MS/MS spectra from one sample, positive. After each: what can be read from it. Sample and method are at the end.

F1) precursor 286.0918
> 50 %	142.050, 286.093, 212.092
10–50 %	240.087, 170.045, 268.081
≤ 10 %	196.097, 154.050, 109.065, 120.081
Fragment formulas: 268.081 C12H14NO6+, 240.087 C11H14NO5+, 212.092 C10H14NO4+, 196.097 C10H14NO3+, 170.045 C7H8NO4+, 142.050 C6H8NO3+. The ion is C12H16NO7+. Confidence 0.98. Eluted at 11.9 min.

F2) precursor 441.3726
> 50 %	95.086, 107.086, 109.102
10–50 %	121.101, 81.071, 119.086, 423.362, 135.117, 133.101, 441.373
Peaks explained: 107.086 C8H11+, 95.086 C7H11+. The ion is C30H49O2+. Class: Prenol lipids. Confidence 1.00. Eluted at 12.2 min.

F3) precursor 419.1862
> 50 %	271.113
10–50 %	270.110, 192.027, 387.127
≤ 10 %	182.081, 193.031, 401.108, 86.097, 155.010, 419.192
No confident match or formula. Eluted at 12.0 min.

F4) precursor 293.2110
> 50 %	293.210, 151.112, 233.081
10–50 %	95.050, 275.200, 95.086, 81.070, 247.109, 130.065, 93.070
The ion is C18H29O3+. Confidence 1.00. Eluted at 11.9 min.

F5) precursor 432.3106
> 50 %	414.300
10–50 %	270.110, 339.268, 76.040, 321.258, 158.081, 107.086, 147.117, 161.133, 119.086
Level 2: Glycoursodeoxycholic acid | C26H43NO5 | [M+H-H2O]+ | CC(CCC(=O)NCC(=O)O)C1CCC2C3C(O)CC4CC(O)CCC4(C)C3CCC12C. Eluted at 12.1 min.

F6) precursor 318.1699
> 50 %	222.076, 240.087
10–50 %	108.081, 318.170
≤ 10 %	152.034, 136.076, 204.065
The ion is C18H24NO4+. Confidence 0.99. Eluted at 11.9 min.

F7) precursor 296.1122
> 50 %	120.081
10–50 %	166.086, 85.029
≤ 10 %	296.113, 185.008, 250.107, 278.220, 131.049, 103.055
Likely formula C14H17NO6 ([M+H]+, ion C14H18NO6+). Class: Carboxylic acids and derivatives. Confidence 0.97. Eluted at 11.5 min.
Structure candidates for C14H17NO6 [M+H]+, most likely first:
  O=C(CCC(O)C(=O)O)NC(Cc1ccccc1)C(=O)O (in silico): 20%
  2-[[(1R)-1-carboxy-2-phenylethyl]amino]pentanedioic acid, O=C(O)CCC(NC(Cc1ccccc1)C(=O)O)C(=O)O: 3%
  not listed: 77%

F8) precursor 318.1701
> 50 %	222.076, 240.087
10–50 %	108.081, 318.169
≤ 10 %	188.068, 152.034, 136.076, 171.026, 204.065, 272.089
The ion is C18H24NO4+. Confidence 0.99. Eluted at 11.5 min.

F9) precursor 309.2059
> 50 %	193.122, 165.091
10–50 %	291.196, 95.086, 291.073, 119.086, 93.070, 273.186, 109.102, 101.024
Fragments: 291.196 C18H27O3+, 193.122 C12H17O2+, 165.091 C10H13O2+, 119.086 C9H11+, 95.086 C7H11+, 93.070 C7H9+. The ion is C18H29O4+. Confidence 1.00. Eluted at 12.1 min.

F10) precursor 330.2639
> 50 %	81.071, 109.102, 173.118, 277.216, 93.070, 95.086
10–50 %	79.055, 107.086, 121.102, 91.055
The ion is C18H36NO4+. Confidence 1.00. Eluted at 11.4 min.

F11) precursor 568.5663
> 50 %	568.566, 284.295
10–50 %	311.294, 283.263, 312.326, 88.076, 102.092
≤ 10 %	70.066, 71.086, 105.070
Assigned ions: 312.326 C20H42NO+, 311.294 C20H39O2+, 284.295 C18H38NO+, 283.263 C18H35O2+, 105.070 C8H9+, 71.086 C5H11+. The ion is C36H74NO3+. Class: Fatty Acyls. Confidence 0.99. Eluted at 14.1 min.

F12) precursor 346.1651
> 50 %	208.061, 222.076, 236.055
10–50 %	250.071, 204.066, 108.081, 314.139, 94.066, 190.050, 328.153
Likely formula C19H23NO5 ([M+H]+, ion C19H24NO5+). Confidence 0.92. Eluted at 13.5 min.

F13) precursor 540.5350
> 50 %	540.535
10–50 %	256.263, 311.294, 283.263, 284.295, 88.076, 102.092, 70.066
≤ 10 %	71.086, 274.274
The ion is C34H70NO3+. Confidence 0.99. Eluted at 13.5 min.

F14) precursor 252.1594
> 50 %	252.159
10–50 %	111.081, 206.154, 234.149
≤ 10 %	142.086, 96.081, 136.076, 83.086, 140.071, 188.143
Likely formula C14H21NO3 ([M+H]+, ion C14H22NO3+). Confidence 0.77. Eluted at 11.6 min.

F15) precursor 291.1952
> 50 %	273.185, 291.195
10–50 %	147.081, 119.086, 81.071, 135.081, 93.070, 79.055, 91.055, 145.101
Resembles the [M+H-H2O]+ spectrum of Prostaglandin A1 (CCCCCC(O)C=CC1C=CC(=O)C1CCCCCCC(=O)O, m/z 319.2268); the precursor differs by -C2H4. 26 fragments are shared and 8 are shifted. Ion formula C18H27O3+. The link is tentative. Eluted at 11.4 min.

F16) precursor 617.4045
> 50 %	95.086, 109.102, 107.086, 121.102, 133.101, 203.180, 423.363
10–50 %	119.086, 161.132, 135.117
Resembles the [M+H]+ spectrum of a known compound (CC(=O)OCC1(C)C(OC(C)=O)CCC2(C)CC3CCC4C(=CC(=O)C5C(C)(C)C(OC(C)=O)CCC45C)CC3(C)CC21, m/z 599.3942); the precursor differs by +H2O. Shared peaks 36, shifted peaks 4. That gives C36H57O8+. Likely change: water added: a hydrated form, or a less dehydrated ion of the same compound. Eluted at 12.5 min.

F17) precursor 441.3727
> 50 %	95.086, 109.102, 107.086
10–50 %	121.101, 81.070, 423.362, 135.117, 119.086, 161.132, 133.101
Fragment formulas: 109.102 C8H13+, 95.086 C7H11+. The ion is C30H49O2+. Class: Prenol lipids. Confidence 1.00. Eluted at 12.6 min.

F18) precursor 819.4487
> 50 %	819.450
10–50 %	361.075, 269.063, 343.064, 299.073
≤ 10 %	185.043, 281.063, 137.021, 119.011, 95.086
Main product ions: 361.075 C12H18NaO11+, 269.063 C10H14NaO7+. Likely formula C42H68O14 ([M+Na]+, ion C42H68NaO14+). Class: Prenol lipids. Confidence 0.96. Eluted at 13.2 min.
Structure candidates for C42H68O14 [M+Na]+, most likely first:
  Soyasaponin III, CC1(C)CC(O)C2(C)CCC3(C)C(=CCC4C5(C)CCC(OC6OC(C(=O)O)C(O)C(O)C6OC6OC(CO)C(O)C(O)C6O)C(C)(CO)C5CCC43C)C2C1: 47%
  CC1(C)CCC2(CO)C(O)CC3(C)C(=CCC4C5(C)CCC(OC6OC(C(=O)O)C(O)C(O)C6OC6OC(CO)C(O)C(O)C6O)C(C)(C)C5CCC43C)C2C1: 5%
  CC1(C)CCC2(C(=O)O)CCC3(C)C(CCC4C5(C)CCCC(C)(OC6OC(C(=O)O)C(O)C(O)C6OC6OC(CO)C(O)C(O)C6O)C5CCC43C)C2(C)C1: 4%
  not listed: 44%

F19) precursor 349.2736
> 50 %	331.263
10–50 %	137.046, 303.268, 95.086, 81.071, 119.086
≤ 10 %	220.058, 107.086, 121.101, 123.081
The ion is C22H37O3+. Confidence 1.00. Eluted at 11.8 min.
Structure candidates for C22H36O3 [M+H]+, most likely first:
  CC=Cc1oc(CCCCCCCCCCCCC(=O)O)c(C)c1C (in silico): 6%
  CCCC=Cc1oc(CCCCCCCCCCC(=O)O)c(C)c1C: 6%
  not listed: 88%

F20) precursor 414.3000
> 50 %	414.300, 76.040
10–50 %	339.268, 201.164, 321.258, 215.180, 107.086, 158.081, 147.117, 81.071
The ion is C26H40NO3+. Class: Steroids and steroid derivatives. Confidence 1.00. Eluted at 12.1 min.

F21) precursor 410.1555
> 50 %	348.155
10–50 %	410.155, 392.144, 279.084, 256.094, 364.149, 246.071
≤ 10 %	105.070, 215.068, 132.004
Unknown. Eluted at 13.0 min.

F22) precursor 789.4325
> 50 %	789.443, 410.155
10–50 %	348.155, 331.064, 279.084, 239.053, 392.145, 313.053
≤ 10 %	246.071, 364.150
Not annotated. Eluted at 13.2 min.

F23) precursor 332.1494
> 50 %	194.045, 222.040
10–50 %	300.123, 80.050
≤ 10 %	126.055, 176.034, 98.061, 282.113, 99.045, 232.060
Likely formula C18H21NO5 ([M+H]+, ion C18H22NO5+). Confidence 0.84. Eluted at 11.8 min.

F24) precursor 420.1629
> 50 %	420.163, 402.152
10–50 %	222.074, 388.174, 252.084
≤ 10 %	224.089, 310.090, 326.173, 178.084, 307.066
Likely formula C19H27NO8 ([M+Na]+, ion C19H27NNaO8+). Confidence 0.95. Eluted at 11.5 min.

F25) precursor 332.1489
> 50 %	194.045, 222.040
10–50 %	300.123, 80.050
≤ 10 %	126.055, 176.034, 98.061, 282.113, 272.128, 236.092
Likely formula C18H21NO5 ([M+H]+, ion C18H22NO5+). Confidence 0.84. Eluted at 12.1 min.

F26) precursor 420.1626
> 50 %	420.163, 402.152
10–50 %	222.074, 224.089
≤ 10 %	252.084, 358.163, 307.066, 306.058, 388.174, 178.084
Likely formula C19H27NO8 ([M+Na]+, ion C19H27NNaO8+). Confidence 0.95. Eluted at 11.9 min.

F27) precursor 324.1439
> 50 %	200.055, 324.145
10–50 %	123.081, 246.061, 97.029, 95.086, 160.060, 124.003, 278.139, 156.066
Likely formula C16H21NO6 ([M+H]+, ion C16H22NO6+). Confidence 0.96. Eluted at 11.4 min.
Structure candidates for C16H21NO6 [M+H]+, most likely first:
  CCCC=CC=CC(O)=C1C(=O)NC(CC(C)(O)C(=O)O)C1=O (in silico): 23%
  not listed: 77%

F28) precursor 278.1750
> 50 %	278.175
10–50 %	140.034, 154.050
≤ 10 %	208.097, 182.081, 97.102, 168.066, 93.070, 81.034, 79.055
Likely formula C16H23NO3 ([M+H]+, ion C16H24NO3+). Confidence 0.87. Eluted at 12.5 min.
Structure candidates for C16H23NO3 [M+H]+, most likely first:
  Cordypyridone B, C=CC1(C)CC(C)CC(C)C1c1c(O)ccn(O)c1=O: 17%
  CC1CC(C)C2c3c(ccn(O)c3=O)OC(C)C2(C)C1: 16%
  C=CCC1CC(C)CC(C)C1c1c(O)ccn(O)c1=O: 12%
  Hypocrellutin A, CC1CC(C)C2c3c(ccn(O)c3=O)OC(C)(C1)C2C: 10%
  not listed: 45%

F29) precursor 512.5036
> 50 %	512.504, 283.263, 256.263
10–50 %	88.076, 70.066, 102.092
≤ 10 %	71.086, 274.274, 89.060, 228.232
The ion is C32H66NO3+. Confidence 0.99. Eluted at 13.1 min.

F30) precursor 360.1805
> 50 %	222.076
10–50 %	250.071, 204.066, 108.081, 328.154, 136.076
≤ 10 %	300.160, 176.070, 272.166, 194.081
The ion is C20H26NO5+. Confidence 1.00. Eluted at 14.2 min.

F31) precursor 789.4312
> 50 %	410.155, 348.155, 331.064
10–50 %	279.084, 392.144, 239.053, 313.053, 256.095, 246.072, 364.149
No annotation. Eluted at 13.2 min.

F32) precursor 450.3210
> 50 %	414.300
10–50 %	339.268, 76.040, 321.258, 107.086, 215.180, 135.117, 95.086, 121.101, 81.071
Glycoursodeoxycholic acid, CC(CCC(=O)NCC(=O)O)C1CCC2C3C(O)CC4CC(O)CCC4(C)C3CCC12C or a close isomer (C26H43NO5, [M+H]+). Class: Steroids and steroid derivatives. Confidence 0.96. Eluted at 12.4 min.
Structure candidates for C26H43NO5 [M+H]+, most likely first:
  glycodeoxycholic acid, CC(CCC(=O)NCC(=O)O)C1CCC2C3CCC4CC(O)CCC4(C)C3CC(O)C12C: 30%
  Glycoursodeoxycholic acid, CC(CCC(=O)NCC(=O)O)C1CCC2C3C(O)CC4CC(O)CCC4(C)C3CCC12C: 11%
  not listed: 59%

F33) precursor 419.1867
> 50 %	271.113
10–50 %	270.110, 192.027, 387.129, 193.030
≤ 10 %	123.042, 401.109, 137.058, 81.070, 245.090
Unassigned. Eluted at 13.3 min.

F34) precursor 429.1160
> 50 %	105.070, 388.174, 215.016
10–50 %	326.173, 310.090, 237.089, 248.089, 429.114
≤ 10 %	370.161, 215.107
No confident match or formula. Eluted at 12.5 min.

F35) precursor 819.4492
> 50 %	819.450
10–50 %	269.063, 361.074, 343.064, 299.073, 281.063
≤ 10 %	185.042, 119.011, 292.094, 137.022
Likely formula C42H68O14 ([M+Na]+, ion C42H68NaO14+). Confidence 0.97. Eluted at 13.6 min.
Structure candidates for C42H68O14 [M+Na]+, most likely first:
  Soyasaponin III, CC1(C)CC(O)C2(C)CCC3(C)C(=CCC4C5(C)CCC(OC6OC(C(=O)O)C(O)C(O)C6OC6OC(CO)C(O)C(O)C6O)C(C)(CO)C5CCC43C)C2C1: 47%
  CC1(C)CCC2(CO)C(O)CC3(C)C(=CCC4C5(C)CCC(OC6OC(C(=O)O)C(O)C(O)C6OC6OC(CO)C(O)C(O)C6O)C(C)(C)C5CCC43C)C2C1: 5%
  CC1(C)CCC2(C(=O)O)CCC3(C)C(CCC4C5(C)CCCC(C)(OC6OC(C(=O)O)C(O)C(O)C6OC6OC(CO)C(O)C(O)C6O)C5CCC43C)C2(C)C1: 4%
  not listed: 44%

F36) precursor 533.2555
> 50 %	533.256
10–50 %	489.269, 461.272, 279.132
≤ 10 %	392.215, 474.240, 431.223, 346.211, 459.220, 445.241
Unknown. Eluted at 13.7 min.

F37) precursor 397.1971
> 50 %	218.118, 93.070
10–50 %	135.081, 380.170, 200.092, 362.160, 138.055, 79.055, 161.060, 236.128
Fragments: 380.170 C19H26NO7+, 362.160 C19H24NO6+, 218.118 C13H16NO2+, 200.092 C9H14NO4+, 135.081 C9H11O+, 93.070 C7H9+. The ion is C19H29N2O7+. Confidence 0.93. Eluted at 12.1 min.

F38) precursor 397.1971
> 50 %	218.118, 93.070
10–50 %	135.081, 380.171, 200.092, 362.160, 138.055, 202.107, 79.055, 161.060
Fragment formulas: 218.118 C13H16NO2+, 135.081 C9H11O+, 93.070 C7H9+. The ion is C19H29N2O7+. Confidence 0.93. Eluted at 13.0 min.

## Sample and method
Instrument: Q Exactive
Study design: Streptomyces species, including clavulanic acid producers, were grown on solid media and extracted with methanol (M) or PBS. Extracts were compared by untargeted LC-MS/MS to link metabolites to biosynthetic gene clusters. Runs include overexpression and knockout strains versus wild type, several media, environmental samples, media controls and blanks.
Extract: PBS
Medium: SY
Run type: medium control
Study: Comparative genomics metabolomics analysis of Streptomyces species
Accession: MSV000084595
